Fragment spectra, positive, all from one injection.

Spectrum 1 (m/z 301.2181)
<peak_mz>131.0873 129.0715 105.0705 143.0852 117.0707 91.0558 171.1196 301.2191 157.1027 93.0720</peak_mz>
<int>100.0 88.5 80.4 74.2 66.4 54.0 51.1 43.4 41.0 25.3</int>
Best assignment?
The ion is C20H29O2+. Estimated probability 0.96. Retention 165 s.
Peak assignments: 301.2191 C20H29O2+ (precursor) | 171.1196 C13H15+ | 157.1027 C12H13+ | 143.0852 C11H11+ | 131.0873 C10H11+ | 129.0715 C10H9+ | 117.0707 C9H9+ | 105.0705 C8H9+ | 93.0720 C7H9+ | 91.0558 C7H7+
Candidates for C20H28O2 [M+H]+, with the chance of each: Etynodiol, C#CC1(O)CCC2C3CCC4=CC(O)CCC4C3CCC21C 0.10 | not listed 0.90

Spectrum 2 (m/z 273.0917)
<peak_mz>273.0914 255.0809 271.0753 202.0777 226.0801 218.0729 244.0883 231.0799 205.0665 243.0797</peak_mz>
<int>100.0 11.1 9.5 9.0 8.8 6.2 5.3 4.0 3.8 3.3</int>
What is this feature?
The ion is C19H13O2+. Estimated probability 1.00. Retention 178 s.
Peak assignments: 273.0914 C19H13O2+ (precursor) | 255.0809 C19H11O+ (H2O lost) | 243.0797 C18H11O+ (CH2O lost) | 231.0799 C17H11O+ (C2H2O lost) | 205.0665 C15H9O+ (C4H4O lost)

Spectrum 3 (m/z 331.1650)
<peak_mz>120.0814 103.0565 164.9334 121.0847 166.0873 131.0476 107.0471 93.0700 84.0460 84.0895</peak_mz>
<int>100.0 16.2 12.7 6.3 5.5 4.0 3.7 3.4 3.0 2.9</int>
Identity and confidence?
The ion is C18H23N2O4+. Estimated probability 0.96. Retention 56 s.
Peak assignments: 166.0873 C9H12NO2+ | 131.0476 C4H7N2O3+ | 120.0814 C8H10N+ | 103.0565 C8H7+
Candidates for C9H11NO2 [2M+H]+, with the chance of each: Phenylalanine, NC(Cc1ccccc1)C(=O)O 0.30 | not listed 0.70

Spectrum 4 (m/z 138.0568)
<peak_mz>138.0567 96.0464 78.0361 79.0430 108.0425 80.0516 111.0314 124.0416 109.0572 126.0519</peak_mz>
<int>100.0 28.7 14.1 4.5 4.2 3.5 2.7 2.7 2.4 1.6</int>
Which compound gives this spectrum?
The ion is C7H8NO2+. Likely class: Pyridines and derivatives. Estimated probability 1.00. Retention 140 s.
Peak assignments: 138.0567 C7H8NO2+ (precursor) | 124.0416 C6H6NO2+ (CH2 lost) | 96.0464 C5H6NO+ (C2H2O lost) | 80.0516 C5H6N+ (C2H2O2 lost) | 78.0361 C5H4N+ (C2H4O2 lost)

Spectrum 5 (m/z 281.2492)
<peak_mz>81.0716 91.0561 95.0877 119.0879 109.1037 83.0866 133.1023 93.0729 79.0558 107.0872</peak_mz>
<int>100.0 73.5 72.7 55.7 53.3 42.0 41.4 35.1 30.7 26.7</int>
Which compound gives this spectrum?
The ion is C18H33O2+. Estimated probability 0.95. Retention 216 s.
Peak assignments: 133.1023 C10H13+ | 119.0879 C9H11+ | 109.1037 C8H13+ | 107.0872 C8H11+ | 95.0877 C7H11+ | 91.0561 C7H7+ | 83.0866 C6H11+ | 81.0716 C6H9+ | 79.0558 C6H7+

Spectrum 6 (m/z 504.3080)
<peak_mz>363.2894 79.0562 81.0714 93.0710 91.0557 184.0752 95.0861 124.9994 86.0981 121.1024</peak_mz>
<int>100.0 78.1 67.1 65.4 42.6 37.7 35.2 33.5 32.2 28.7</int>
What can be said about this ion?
The ion is C25H47NO7P+. Estimated probability 0.94. Retention 208 s.
Peak assignments: 363.2894 C23H39O3+ | 124.9994 C2H6O4P+ | 121.1024 C9H13+ | 95.0861 C7H11+ | 93.0710 C7H9+ | 91.0557 C7H7+ | 86.0981 C5H12N+ | 81.0714 C6H9+ | 79.0562 C6H7+

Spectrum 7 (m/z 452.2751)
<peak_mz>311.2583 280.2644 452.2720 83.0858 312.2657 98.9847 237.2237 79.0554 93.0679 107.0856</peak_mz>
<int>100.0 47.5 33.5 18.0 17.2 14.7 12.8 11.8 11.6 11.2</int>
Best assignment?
The ion is C21H43NO7P+. Likely class: Glycerophospholipids. Estimated probability 0.97. Retention 197 s.
Peak assignments: 311.2583 C19H35O3+ | 280.2644 C18H34NO+ | 237.2237 C16H29O+ | 107.0856 C8H11+ | 98.9847 H4O4P+ | 83.0858 C6H11+ | 79.0554 C6H7+

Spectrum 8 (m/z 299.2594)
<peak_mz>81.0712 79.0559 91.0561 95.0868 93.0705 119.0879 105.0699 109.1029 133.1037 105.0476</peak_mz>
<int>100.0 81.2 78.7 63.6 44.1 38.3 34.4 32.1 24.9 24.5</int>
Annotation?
The ion is C18H35O3+. Estimated probability 0.95. Retention 216 s.
Peak assignments: 133.1037 C10H13+ | 119.0879 C9H11+ | 109.1029 C8H13+ | 105.0699 C8H9+ | 95.0868 C7H11+ | 93.0705 C7H9+ | 91.0561 C7H7+ | 81.0712 C6H9+ | 79.0559 C6H7+

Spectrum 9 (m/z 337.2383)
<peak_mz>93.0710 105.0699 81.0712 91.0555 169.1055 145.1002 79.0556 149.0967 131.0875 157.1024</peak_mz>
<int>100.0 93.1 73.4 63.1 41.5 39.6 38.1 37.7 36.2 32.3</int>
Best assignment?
The ion is C20H33O4+. Estimated probability 1.00. Retention 173 s.
Peak assignments: 157.1024 C12H13+ | 149.0967 C10H13O+ | 145.1002 C11H13+ | 131.0875 C10H11+ | 105.0699 C8H9+ | 93.0710 C7H9+ | 91.0555 C7H7+ | 81.0712 C6H9+ | 79.0556 C6H7+
Candidates, with the chance of each: PGB1, CCCCCC(O)C=CC1=C(CCCCCCC(=O)O)C(=O)CC1 as [M+H]+ 0.20 | 13,14-dihydro-15-keto Prostaglandin D1, CCCCCC(=O)CCC1C(=O)CC(O)C1CCCCCCC(=O)O as [M+H-H2O]+ 0.04 | not listed 0.76

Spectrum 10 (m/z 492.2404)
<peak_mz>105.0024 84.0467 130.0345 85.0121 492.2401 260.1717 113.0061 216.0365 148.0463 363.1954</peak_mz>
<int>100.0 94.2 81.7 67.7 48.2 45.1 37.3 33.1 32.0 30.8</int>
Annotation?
Likely formula C21H37N3O8S ([M+H]+, ion C21H38N3O8S+). Likely class: Carboxylic acids and derivatives. Estimated probability 0.95. Retention 162 s.
Peak assignments: 492.2401 C21H38N3O8S+ (precursor) | 363.1954 C16H31N2O5S+ | 260.1717 C13H26NO2S+ | 130.0345 C5H8NOS+ | 113.0061 C5H5OS+ | 105.0024 C3H5O2S+ | 85.0121 C4H5S+ | 84.0467 C4H6NO+
Candidates for C21H37N3O8S [M+H]+, with the chance of each: CCCCCCCCOC(=O)CCSCC(NC(=O)CCC(N)C(=O)O)C(=O)NCC(=O)O (in silico) 0.14 | CCCCC(CC)COC(=O)CCSCC(NC(=O)CCC(N)C(=O)O)C(=O)NCC(=O)O (in silico) 0.03 | not listed 0.83

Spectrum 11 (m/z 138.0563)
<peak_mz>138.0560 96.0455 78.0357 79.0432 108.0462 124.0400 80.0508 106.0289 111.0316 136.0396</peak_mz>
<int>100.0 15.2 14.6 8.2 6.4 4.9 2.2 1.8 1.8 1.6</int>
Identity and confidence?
The ion is C7H8NO2+. Estimated probability 1.00. Retention 137 s.
Peak assignments: 138.0560 C7H8NO2+ (precursor) | 124.0400 C6H6NO2+ (CH2 lost) | 108.0462 C6H6NO+ (CH2O lost) | 106.0289 C6H4NO+ (CH4O lost) | 96.0455 C5H6NO+ (C2H2O lost) | 80.0508 C5H6N+ (C2H2O2 lost) | 78.0357 C5H4N+ (C2H4O2 lost)

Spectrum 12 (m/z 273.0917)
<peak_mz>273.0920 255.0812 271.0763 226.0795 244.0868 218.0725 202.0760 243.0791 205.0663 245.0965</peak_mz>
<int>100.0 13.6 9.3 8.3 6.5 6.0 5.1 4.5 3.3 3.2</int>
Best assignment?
The ion is C19H13O2+. Estimated probability 1.00. Retention 179 s.
Peak assignments: 273.0920 C19H13O2+ (precursor) | 255.0812 C19H11O+ (H2O lost) | 245.0965 C18H13O+ (CO lost) | 243.0791 C18H11O+ (CH2O lost) | 205.0663 C15H9O+ (C4H4O lost)

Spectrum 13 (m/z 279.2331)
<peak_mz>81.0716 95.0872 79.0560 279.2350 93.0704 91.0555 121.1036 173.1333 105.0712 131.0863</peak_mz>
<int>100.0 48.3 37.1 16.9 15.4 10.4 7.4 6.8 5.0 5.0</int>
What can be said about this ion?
The ion is C18H31O2+. Estimated probability 1.00. Retention 212 s.
Peak assignments: 279.2350 C18H31O2+ (precursor) | 131.0863 C10H11+ | 121.1036 C9H13+ | 105.0712 C8H9+ | 95.0872 C7H11+ | 93.0704 C7H9+ | 91.0555 C7H7+ | 81.0716 C6H9+ | 79.0560 C6H7+

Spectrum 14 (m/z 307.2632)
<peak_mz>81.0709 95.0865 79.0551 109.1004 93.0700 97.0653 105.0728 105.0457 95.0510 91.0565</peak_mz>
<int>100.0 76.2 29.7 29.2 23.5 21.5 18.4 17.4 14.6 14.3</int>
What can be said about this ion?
The ion is C20H35O2+. Estimated probability 0.98. Retention 225 s.
Peak assignments: 109.1004 C8H13+ | 97.0653 C6H9O+ | 95.0865 C7H11+ | 95.0510 C6H7O+ | 93.0700 C7H9+ | 91.0565 C7H7+ | 81.0709 C6H9+ | 79.0551 C6H7+

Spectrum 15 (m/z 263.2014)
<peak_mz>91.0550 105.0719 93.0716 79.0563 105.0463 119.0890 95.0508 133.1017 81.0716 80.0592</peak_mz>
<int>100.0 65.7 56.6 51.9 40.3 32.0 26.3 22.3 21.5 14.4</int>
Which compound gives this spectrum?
The ion is C17H27O2+. Estimated probability 1.00. Retention 197 s.
Peak assignments: 133.1017 C10H13+ | 105.0719 C8H9+ | 95.0508 C6H7O+ | 93.0716 C7H9+ | 91.0550 C7H7+ | 81.0716 C6H9+ | 79.0563 C6H7+

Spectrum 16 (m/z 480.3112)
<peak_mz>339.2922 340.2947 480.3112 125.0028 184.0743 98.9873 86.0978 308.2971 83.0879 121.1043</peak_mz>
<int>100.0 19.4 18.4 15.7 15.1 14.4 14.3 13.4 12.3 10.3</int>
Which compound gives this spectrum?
The ion is C23H47NO7P+. Estimated probability 0.97. Retention 209 s.
Peak assignments: 480.3112 C23H47NO7P+ (precursor) | 339.2922 C21H39O3+ | 308.2971 C20H38NO+ | 184.0743 C5H15NO4P+ | 86.0978 C5H12N+ | 83.0879 C6H11+

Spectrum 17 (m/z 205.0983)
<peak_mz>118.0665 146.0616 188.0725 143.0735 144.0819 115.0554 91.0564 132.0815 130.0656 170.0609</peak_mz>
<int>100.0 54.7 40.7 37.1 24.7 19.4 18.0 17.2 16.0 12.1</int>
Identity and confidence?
The ion is C11H13N2O2+. Estimated probability 0.92. Retention 81 s.
Peak assignments: 188.0725 C11H10NO2+ (NH3 lost) | 170.0609 C11H8NO+ (H2O + NH3 lost) | 146.0616 C9H8NO+ (C2H5NO lost) | 144.0819 C10H10N+ (CH3NO2 lost) | 132.0815 C9H10N+ (C2H3NO2 lost) | 130.0656 C9H8N+ (C2H5NO2 lost) | 118.0665 C8H8N+ (C3H5NO2 lost) | 115.0554 C9H7+ (C2H6N2O2 lost) | 91.0564 C7H7+
Candidates for C11H12N2O2 [M+H]+, with the chance of each: Tryptophan, NC(Cc1c[nH]c2ccccc12)C(=O)O 0.23 | not listed 0.77

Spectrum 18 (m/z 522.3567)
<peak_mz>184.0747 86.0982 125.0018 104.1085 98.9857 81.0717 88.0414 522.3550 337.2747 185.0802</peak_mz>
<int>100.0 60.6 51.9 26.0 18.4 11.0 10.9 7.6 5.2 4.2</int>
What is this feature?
The ion is C26H53NO7P+. Estimated probability 1.00. Retention 219 s.
Peak assignments: 522.3550 C26H53NO7P+ (precursor) | 337.2747 C21H37O3+ | 125.0018 C2H6O4P+ | 104.1085 C5H14NO+ | 98.9857 H4O4P+ | 88.0414 C3H6NO2+ | 86.0982 C5H12N+ | 81.0717 C6H9+

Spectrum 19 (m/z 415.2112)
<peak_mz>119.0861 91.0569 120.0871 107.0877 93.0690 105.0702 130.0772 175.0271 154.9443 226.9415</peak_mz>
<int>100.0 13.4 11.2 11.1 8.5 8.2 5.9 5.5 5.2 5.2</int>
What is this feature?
The ion is C24H31O6+. Estimated probability 0.91. Retention 195 s.
Peak assignments: 119.0861 C9H11+ | 107.0877 C8H11+ | 105.0702 C8H9+ | 93.0690 C7H9+

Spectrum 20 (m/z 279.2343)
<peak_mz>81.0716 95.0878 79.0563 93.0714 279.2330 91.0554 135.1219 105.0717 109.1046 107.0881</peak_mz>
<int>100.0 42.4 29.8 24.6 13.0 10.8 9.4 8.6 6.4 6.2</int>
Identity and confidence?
The ion is C18H31O2+. May be an in-source fragment. Estimated probability 1.00. Retention 210 s.
Peak assignments: 279.2330 C18H31O2+ (precursor) | 105.0717 C8H9+ | 95.0878 C7H11+ | 93.0714 C7H9+ | 91.0554 C7H7+ | 81.0716 C6H9+ | 79.0563 C6H7+

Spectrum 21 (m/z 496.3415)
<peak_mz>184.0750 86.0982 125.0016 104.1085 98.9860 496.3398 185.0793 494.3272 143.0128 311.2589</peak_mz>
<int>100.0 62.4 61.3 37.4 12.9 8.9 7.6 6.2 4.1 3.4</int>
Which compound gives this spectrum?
The ion is C24H51NO7P+. Estimated probability 1.00. Retention 209 s.
Peak assignments: 496.3398 C24H51NO7P+ (precursor) | 125.0016 C2H6O4P+ | 104.1085 C5H14NO+ | 98.9860 H4O4P+ | 86.0982 C5H12N+

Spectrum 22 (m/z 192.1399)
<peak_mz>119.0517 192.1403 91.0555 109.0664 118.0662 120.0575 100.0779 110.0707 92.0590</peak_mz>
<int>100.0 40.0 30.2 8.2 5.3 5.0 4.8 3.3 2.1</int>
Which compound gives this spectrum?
The ion is C12H18NO+. Estimated probability 0.95. Retention 171 s.
Peak assignments: 192.1403 C12H18NO+ (precursor) | 119.0517 C8H7O+ (C4H11N lost) | 118.0662 C8H8N+ (C4H10O lost) | 109.0664 C7H9O+ (C5H9N lost) | 100.0779 C5H10NO+ (C7H8 lost) | 91.0555 C7H7+

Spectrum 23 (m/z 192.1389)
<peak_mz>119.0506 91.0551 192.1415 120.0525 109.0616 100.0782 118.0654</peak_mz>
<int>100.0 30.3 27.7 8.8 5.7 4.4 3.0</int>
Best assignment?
The ion is C12H18NO+. Estimated probability 1.00. Retention 174 s.
Peak assignments: 192.1415 C12H18NO+ (precursor) | 119.0506 C8H7O+ (C4H11N lost) | 91.0551 C7H7+

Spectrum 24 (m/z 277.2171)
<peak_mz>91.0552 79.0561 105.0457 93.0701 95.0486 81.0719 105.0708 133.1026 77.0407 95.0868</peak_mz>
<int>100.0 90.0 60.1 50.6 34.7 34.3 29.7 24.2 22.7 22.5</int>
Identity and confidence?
The ion is C18H29O2+. Estimated probability 1.00. Retention 205 s.
Peak assignments: 133.1026 C10H13+ | 105.0708 C8H9+ | 95.0868 C7H11+ | 95.0486 C6H7O+ | 93.0701 C7H9+ | 91.0552 C7H7+ | 81.0719 C6H9+ | 79.0561 C6H7+ | 77.0407 C6H5+

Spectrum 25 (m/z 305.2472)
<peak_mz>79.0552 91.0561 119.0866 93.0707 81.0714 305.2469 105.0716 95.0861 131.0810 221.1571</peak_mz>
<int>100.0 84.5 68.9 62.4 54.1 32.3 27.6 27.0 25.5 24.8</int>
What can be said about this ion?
The ion is C20H33O2+. Estimated probability 1.00. Retention 248 s.
Peak assignments: 305.2469 C20H33O2+ (precursor) | 221.1571 C14H21O2+ (C6H12 lost) | 119.0866 C9H11+ | 105.0716 C8H9+ | 95.0861 C7H11+ | 93.0707 C7H9+ | 91.0561 C7H7+ | 81.0714 C6H9+ | 79.0552 C6H7+

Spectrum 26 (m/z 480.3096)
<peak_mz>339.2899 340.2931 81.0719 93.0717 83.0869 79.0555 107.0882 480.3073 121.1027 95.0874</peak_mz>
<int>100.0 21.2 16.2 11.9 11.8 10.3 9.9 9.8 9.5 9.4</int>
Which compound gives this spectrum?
The ion is C23H47NO7P+. Estimated probability 0.99. Retention 207 s.
Peak assignments: 480.3073 C23H47NO7P+ (precursor) | 339.2899 C21H39O3+ | 121.1027 C9H13+ | 95.0874 C7H11+ | 93.0717 C7H9+ | 83.0869 C6H11+ | 81.0719 C6H9+ | 79.0555 C6H7+

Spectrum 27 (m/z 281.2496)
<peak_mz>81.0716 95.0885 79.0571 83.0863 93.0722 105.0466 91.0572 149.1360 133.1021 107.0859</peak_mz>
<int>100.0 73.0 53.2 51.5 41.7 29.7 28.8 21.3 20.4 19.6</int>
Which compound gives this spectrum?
The ion is C18H33O2+. Estimated probability 0.92. Retention 215 s.
Peak assignments: 133.1021 C10H13+ | 107.0859 C8H11+ | 93.0722 C7H9+ | 83.0863 C6H11+ | 81.0716 C6H9+

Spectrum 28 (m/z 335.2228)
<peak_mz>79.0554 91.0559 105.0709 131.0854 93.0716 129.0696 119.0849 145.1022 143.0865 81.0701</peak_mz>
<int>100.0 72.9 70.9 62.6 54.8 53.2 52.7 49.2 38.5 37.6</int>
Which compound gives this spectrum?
The ion is C20H31O4+. Estimated probability 1.00. Retention 170 s.
Peak assignments: 145.1022 C11H13+ | 143.0865 C11H11+ | 131.0854 C10H11+ | 129.0696 C10H9+ | 119.0849 C9H11+ | 105.0709 C8H9+ | 93.0716 C7H9+ | 91.0559 C7H7+ | 81.0701 C6H9+ | 79.0554 C6H7+
Candidates, with the chance of each: Prostaglandin E2, CCCCCC(O)C=CC1C(O)CC(=O)C1CC=CCCCC(=O)O as [M+H-H2O]+ 0.30 | delta-12-PGJ2 (LMFA03010020), CCCCCC(O)CC=C1C(=O)C=CC1CC=CCCCC(=O)O as [M+H]+ 0.07 | CCCCCCC=CC1C=CC(=O)C1CC=CCCC(O)C(=O)O as [M+H]+ 0.04 | not listed 0.59

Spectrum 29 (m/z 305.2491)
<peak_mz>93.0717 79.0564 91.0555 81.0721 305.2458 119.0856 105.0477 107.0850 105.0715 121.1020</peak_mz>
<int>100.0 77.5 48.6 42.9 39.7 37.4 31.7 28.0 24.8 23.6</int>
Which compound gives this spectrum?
The ion is C20H33O2+. Estimated probability 0.99. Retention 222 s.
Peak assignments: 305.2458 C20H33O2+ (precursor) | 121.1020 C9H13+ | 119.0856 C9H11+ | 107.0850 C8H11+ | 105.0715 C8H9+ | 93.0717 C7H9+ | 91.0555 C7H7+ | 81.0721 C6H9+ | 79.0564 C6H7+

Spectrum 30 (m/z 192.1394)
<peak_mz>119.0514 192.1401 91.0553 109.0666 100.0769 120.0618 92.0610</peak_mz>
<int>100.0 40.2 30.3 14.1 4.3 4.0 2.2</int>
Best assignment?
The ion is C12H18NO+. Estimated probability 1.00. Retention 173 s.
Peak assignments: 192.1401 C12H18NO+ (precursor) | 119.0514 C8H7O+ (C4H11N lost) | 109.0666 C7H9O+ (C5H9N lost) | 100.0769 C5H10NO+ (C7H8 lost) | 91.0553 C7H7+

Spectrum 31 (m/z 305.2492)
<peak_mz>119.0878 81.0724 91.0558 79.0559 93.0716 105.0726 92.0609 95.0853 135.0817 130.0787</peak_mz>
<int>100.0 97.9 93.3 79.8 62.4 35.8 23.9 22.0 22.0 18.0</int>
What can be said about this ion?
The ion is C20H33O2+. Estimated probability 0.97. Retention 223 s.
Peak assignments: 135.0817 C9H11O+ | 119.0878 C9H11+ | 95.0853 C7H11+ | 93.0716 C7H9+ | 91.0558 C7H7+ | 79.0559 C6H7+
Candidates for C20H32O2 [M+H]+, with the chance of each: Methandriol, CC12CCC(O)CC1=CCC1C2CCC2(C)C1CCC2(C)O 0.07 | Drostanolone, CC1CC2(C)C(CCC3C4CCC(O)C4(C)CCC32)CC1=O 0.05 | Epimetendiol, CC12C=CC(O)CC1CCC1C2CCC2(C)C1CCC2(C)O 0.04 | not listed 0.84

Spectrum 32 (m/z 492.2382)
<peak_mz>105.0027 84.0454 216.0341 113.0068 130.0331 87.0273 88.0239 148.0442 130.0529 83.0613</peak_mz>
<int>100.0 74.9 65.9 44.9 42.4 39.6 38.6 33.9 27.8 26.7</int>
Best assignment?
Likely formula C21H37N3O8S ([M+H]+, ion C21H38N3O8S+). Estimated probability 0.92. Retention 164 s.
Peak assignments: 216.0341 C8H10NO4S+ | 148.0442 C5H10NO2S+ | 130.0331 C5H8NOS+ | 113.0068 C5H5OS+ | 105.0027 C3H5O2S+ | 88.0239 C3H6NS+ | 87.0273 C4H7S+ | 84.0454 C4H6NO+ | 83.0613 C4H7N2+
Candidates for C21H37N3O8S [M+H]+, with the chance of each: CCCCCCCCOC(=O)CCSCC(NC(=O)CCC(N)C(=O)O)C(=O)NCC(=O)O (in silico) 0.14 | CCCCC(CC)COC(=O)CCSCC(NC(=O)CCC(N)C(=O)O)C(=O)NCC(=O)O (in silico) 0.03 | not listed 0.83

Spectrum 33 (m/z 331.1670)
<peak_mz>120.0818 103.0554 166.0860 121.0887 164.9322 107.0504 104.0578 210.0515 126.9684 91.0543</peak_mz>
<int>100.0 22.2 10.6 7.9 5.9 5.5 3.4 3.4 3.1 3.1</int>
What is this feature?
The ion is C18H23N2O4+. Estimated probability 0.96. Retention 57 s.
Peak assignments: 166.0860 C9H12NO2+ | 120.0818 C8H10N+ | 107.0504 C7H7O+ | 103.0554 C8H7+
Candidates for C9H11NO2 [2M+H]+, with the chance of each: Phenylalanine, NC(Cc1ccccc1)C(=O)O 0.30 | not listed 0.70

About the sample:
Sample origin: Mus musculus
Instrument: maXis
Study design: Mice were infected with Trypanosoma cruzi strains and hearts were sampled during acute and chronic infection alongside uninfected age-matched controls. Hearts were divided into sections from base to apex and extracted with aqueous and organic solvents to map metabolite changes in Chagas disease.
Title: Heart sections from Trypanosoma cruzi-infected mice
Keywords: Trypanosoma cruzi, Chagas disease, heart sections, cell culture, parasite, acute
